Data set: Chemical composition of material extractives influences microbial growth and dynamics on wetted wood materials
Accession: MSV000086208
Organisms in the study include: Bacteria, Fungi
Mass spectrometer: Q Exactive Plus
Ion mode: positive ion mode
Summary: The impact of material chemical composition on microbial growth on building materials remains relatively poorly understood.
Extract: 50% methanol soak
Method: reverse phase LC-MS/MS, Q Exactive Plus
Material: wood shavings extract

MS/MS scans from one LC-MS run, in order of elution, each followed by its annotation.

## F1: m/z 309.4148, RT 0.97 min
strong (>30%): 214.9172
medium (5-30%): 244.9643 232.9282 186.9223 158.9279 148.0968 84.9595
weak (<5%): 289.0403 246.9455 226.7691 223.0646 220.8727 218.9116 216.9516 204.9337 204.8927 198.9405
No annotation.

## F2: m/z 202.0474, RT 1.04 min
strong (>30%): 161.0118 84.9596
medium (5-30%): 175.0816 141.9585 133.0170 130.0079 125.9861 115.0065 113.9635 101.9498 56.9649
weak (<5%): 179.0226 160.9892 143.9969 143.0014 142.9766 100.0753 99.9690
No annotation.

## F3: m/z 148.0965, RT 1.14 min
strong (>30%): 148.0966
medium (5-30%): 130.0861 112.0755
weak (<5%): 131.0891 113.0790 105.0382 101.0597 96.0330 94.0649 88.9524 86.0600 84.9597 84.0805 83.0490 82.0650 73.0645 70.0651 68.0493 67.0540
Composition C6H14NO3+; not identified further.
Fragment ions: 148.0966 = C6H14NO3+ (precursor); 130.0861 = C6H12NO2+ (loss of H2O); 112.0755 = C6H10NO+ (loss of 2 H2O); 101.0597 = C5H9O2+ (loss of CH5NO); 94.0649 = C6H8N+ (loss of 3 H2O); 86.0600 = C4H8NO+ (loss of C2H6O2); 84.0805 = C5H10N+ (loss of CH2O2 + H2O); 83.0490 = C5H7O+ (loss of CH7NO2); 82.0650 = C5H8N+ (loss of CH6O3); 73.0645 = C4H9O+ (loss of C2H5NO2); 70.0651 = C4H8N+ (loss of C2H6O3)
